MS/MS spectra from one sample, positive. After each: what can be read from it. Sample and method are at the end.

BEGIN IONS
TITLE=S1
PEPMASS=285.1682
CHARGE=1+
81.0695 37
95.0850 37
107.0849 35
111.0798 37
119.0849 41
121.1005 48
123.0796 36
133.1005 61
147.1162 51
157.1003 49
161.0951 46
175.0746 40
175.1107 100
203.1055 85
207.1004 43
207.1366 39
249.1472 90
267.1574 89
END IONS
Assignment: The ion is C15H25O5+. Estimated probability 1.00. RT = 6.3 min.
Peak assignments: 267.1574: C15H23O4+ (H2O lost); 249.1472: C15H21O3+ (2 H2O lost); 207.1366: C13H19O2+ (C2H6O3 lost); 207.1004: C12H15O3+ (C3H10O2 lost); 203.1055: C13H15O2+ (C2H10O3 lost); 175.1107: C12H15O+; 157.1003: C12H13+; 147.1162: C11H15+; 133.1005: C10H13+; 123.0796: C8H11O+; 121.1005: C9H13+; 119.0849: C9H11+; 111.0798: C7H11O+; 107.0849: C8H11+; 95.0850: C7H11+; 81.0695: C6H9+

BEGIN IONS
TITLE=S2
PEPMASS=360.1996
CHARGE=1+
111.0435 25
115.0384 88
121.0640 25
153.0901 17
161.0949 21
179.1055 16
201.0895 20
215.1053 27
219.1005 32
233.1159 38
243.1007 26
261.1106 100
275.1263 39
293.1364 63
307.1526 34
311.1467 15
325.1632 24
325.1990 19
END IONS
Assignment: C17H30NO7+; most likely C17H26O7 as [M+NH4]+. No structure assigned. Estimated probability 0.99. RT = 6.3 min.
Peak assignments: 325.1632: C17H25O6+ (H2O + NH3 lost); 311.1467: C16H23O6+ (CH7NO lost); 307.1526: C17H23O5+ (2 H2O + NH3 lost); 293.1364: C16H21O5+ (CH9NO2 lost); 275.1263: C16H19O4+ (CH11NO3 lost); 261.1106: C15H17O4+ (C2H13NO3 lost); 243.1007: C15H15O3+; 233.1159: C14H17O3+; 215.1053: C14H15O2+; 179.1055: C11H15O2+; 161.0949: C11H13O+; 153.0901: C9H13O2+; 121.0640: C8H9O+; 115.0384: C5H7O3+; 111.0435: C6H7O2+

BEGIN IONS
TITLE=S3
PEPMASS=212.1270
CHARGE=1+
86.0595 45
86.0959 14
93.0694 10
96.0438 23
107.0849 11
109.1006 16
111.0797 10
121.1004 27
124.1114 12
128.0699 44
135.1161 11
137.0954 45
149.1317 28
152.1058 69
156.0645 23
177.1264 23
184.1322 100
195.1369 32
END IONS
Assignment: The ion is C11H18NO3+. Likely class: Carboxylic acids and derivatives. Estimated probability 0.98. RT = 6.3 min.
Peak assignments: 184.1322: C10H18NO2+ (CO lost); 156.0645: C7H10NO3+ (C4H8 lost); 152.1058: C9H14NO+ (C2H4O2 lost); 137.0954: C9H13O+ (C2H5NO2 lost); 135.1161: C10H15+ (CH3NO3 lost); 128.0699: C6H10NO2+ (C5H8O lost); 124.1114: C8H14N+ (C3H4O3 lost); 121.1004: C9H13+ (C2H5NO3 lost); 111.0797: C7H11O+; 109.1006: C8H13+; 107.0849: C8H11+; 96.0438: C5H6NO+; 93.0694: C7H9+; 86.0959: C5H12N+; 86.0595: C4H8NO+

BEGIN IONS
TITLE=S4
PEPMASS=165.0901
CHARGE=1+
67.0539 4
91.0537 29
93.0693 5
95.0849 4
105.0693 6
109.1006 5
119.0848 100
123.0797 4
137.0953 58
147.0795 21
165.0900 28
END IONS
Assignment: The ion is C10H13O2+. Estimated probability 1.00. RT = 6.3 min.
Peak assignments: 165.0900: C10H13O2+ precursor; 147.0795: C10H11O+ (H2O lost); 137.0953: C9H13O+ (CO lost); 123.0797: C8H11O+ (C2H2O lost); 119.0848: C9H11+ (CH2O2 lost); 109.1006: C8H13+ (C2O2 lost); 105.0693: C8H9+ (C2H4O2 lost); 95.0849: C7H11+ (C3H2O2 lost); 93.0693: C7H9+ (C3H4O2 lost); 91.0537: C7H7+ (C3H6O2 lost); 67.0539: C5H7+ (C5H6O2 lost)

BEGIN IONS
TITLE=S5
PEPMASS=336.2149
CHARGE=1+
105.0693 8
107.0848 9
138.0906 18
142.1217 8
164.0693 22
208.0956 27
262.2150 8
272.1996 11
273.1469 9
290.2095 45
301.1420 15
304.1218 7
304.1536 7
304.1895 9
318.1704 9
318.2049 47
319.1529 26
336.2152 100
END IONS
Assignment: The ion is C19H30NO4+. Estimated probability 0.99. RT = 6.3 min.
Peak assignments: 336.2152: C19H30NO4+ precursor; 318.2049: C19H28NO3+ (H2O lost); 304.1895: C18H26NO3+ (CH4O lost); 290.2095: C18H28NO2+ (CH2O2 lost); 273.1469: C17H21O3+ (C2H9NO lost); 272.1996: C18H26NO+ (CH2O2 + H2O lost); 262.2150: C17H28NO+ (C2H2O3 lost); 208.0956: C11H14NO3+; 164.0693: C9H10NO2+; 142.1217: C8H16NO+; 138.0906: C8H12NO+; 107.0848: C8H11+; 105.0693: C8H9+

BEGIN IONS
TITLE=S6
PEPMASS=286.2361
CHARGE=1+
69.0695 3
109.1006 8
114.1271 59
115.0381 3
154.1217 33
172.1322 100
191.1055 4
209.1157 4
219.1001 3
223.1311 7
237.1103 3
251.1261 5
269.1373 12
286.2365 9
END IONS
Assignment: The ion is C16H32NO3+. Estimated probability 0.99. RT = 6.3 min.
Peak assignments: 286.2365: C16H32NO3+ precursor; 172.1322: C9H18NO2+; 154.1217: C9H16NO+; 114.1271: C7H16N+; 109.1006: C8H13+

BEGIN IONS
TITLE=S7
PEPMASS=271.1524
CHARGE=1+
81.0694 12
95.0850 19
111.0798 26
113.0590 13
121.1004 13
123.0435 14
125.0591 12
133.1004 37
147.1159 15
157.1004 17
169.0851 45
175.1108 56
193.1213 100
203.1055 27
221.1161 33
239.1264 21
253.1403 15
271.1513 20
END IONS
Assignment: The ion is C14H23O5+. Estimated probability 1.00. RT = 6.3 min.
Peak assignments: 271.1513: C14H23O5+ precursor; 239.1264: C13H19O4+ (CH4O lost); 221.1161: C13H17O3+ (CH6O2 lost); 203.1055: C13H15O2+ (CH8O3 lost); 193.1213: C12H17O2+ (C2H6O3 lost); 175.1108: C12H15O+ (C2H8O4 lost); 169.0851: C9H13O3+; 157.1004: C12H13+; 147.1159: C11H15+; 133.1004: C10H13+; 125.0591: C7H9O2+; 123.0435: C7H7O2+; 121.1004: C9H13+; 113.0590: C6H9O2+; 111.0798: C7H11O+; 95.0850: C7H11+; 81.0694: C6H9+

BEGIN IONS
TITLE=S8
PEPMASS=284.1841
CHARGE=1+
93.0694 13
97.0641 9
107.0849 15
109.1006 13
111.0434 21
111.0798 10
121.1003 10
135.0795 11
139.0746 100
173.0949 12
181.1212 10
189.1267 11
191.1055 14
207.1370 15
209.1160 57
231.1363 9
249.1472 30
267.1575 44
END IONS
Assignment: C15H26NO4+; most likely C15H22O4 as [M+NH4]+. No structure assigned. Estimated probability 0.98. RT = 6.3 min.
Peak assignments: 267.1575: C15H23O4+ (NH3 lost); 249.1472: C15H21O3+ (H2O + NH3 lost); 231.1363: C15H19O2+ (2 H2O + NH3 lost); 209.1160: C12H17O3+ (C3H9NO lost); 207.1370: C13H19O2+ (C2H7NO2 lost); 191.1055: C12H15O2+ (C3H11NO2 lost); 189.1267: C13H17O+ (C2H9NO3 lost); 181.1212: C11H17O2+; 173.0949: C12H13O+; 139.0746: C8H11O2+; 135.0795: C9H11O+; 121.1003: C9H13+; 111.0798: C7H11O+; 111.0434: C6H7O2+; 109.1006: C8H13+; 107.0849: C8H11+; 97.0641: C6H9O+; 93.0694: C7H9+

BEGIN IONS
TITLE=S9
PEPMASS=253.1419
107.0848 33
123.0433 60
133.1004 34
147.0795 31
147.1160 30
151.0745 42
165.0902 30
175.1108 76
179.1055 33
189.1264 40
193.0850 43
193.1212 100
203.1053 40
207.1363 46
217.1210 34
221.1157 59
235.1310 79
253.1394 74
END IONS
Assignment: Unassigned. RT = 6.3 min

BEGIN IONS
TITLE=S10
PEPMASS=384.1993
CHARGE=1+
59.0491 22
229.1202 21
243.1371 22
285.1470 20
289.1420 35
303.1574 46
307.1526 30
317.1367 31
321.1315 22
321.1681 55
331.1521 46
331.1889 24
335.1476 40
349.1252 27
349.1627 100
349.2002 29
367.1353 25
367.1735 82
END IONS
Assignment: C19H30NO7+; most likely C19H26O7 as [M+NH4]+. No structure assigned. Estimated probability 0.95. RT = 6.3 min.
Peak assignments: 367.1735: C19H27O7+ (NH3 lost); 349.1627: C19H25O6+ (H2O + NH3 lost); 335.1476: C18H23O6+ (CH7NO lost); 331.1521: C19H23O5+ (2 H2O + NH3 lost); 321.1681: C18H25O5+ (CH5NO2 lost); 321.1315: C17H21O6+ (C2H9NO lost); 317.1367: C18H21O5+ (CH9NO2 lost); 307.1526: C17H23O5+ (C2H7NO2 lost); 303.1574: C18H23O4+ (CH7NO3 lost); 289.1420: C17H21O4+ (C2H9NO3 lost); 285.1470: C18H21O3+ (CH9NO4 lost); 243.1371: C16H19O2+; 59.0491: C3H7O+

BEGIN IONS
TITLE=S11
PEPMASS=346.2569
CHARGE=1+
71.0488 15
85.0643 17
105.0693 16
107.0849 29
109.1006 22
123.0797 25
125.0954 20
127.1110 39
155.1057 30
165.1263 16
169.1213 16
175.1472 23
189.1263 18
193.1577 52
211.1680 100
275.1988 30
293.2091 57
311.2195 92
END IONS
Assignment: C18H36NO5+; most likely C18H32O5 as [M+NH4]+. No structure assigned. Estimated probability 0.91. RT = 6.3 min.
Peak assignments: 311.2195: C18H31O4+ (H2O + NH3 lost); 293.2091: C18H29O3+ (2 H2O + NH3 lost); 275.1988: C18H27O2+ (H9NO3 lost); 211.1680: C13H23O2+; 189.1263: C13H17O+; 175.1472: C13H19+; 169.1213: C10H17O2+; 165.1263: C11H17O+; 155.1057: C9H15O2+; 127.1110: C8H15O+; 125.0954: C8H13O+; 123.0797: C8H11O+; 109.1006: C8H13+; 107.0849: C8H11+; 105.0693: C8H9+; 85.0643: C5H9O+; 71.0488: C4H7O+

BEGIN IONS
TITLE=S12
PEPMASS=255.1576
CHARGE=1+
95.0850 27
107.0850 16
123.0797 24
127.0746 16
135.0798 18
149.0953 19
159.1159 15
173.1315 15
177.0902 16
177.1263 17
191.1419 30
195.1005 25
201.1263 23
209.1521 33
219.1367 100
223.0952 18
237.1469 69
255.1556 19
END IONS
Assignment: The ion is C14H23O4+. Estimated probability 1.00. RT = 6.3 min.
Peak assignments: 255.1556: C14H23O4+ precursor; 237.1469: C14H21O3+ (H2O lost); 219.1367: C14H19O2+ (2 H2O lost); 209.1521: C13H21O2+ (CH2O2 lost); 201.1263: C14H17O+ (3 H2O lost); 195.1005: C11H15O3+ (C3H8O lost); 191.1419: C13H19O+ (CH2O2 + H2O lost); 177.1263: C12H17O+ (C2H6O3 lost); 177.0902: C11H13O2+ (C3H10O2 lost); 173.1315: C13H17+ (CH6O4 lost); 159.1159: C12H15+ (C2H8O4 lost); 149.0953: C10H13O+; 135.0798: C9H11O+; 127.0746: C7H11O2+; 123.0797: C8H11O+; 107.0850: C8H11+; 95.0850: C7H11+

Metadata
Listed for the study as a whole: environmental samples, Synechococcus
Instrument: Q Exactive Plus
Study design: Interlaboratory comparison of LC-MS analysis of marine dissolved organic matter and algal extracts. Samples include an algal extract (A), a marine sample (M), and mixtures of the algal extract spiked into M at different amounts, run in triplicate.
Preparation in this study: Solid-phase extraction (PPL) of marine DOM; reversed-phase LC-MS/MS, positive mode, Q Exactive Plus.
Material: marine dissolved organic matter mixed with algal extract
Method: positive mode MS2, Q Exactive Plus
Study: DOM Inter-Laboratory-LCMS-2021-Lab030
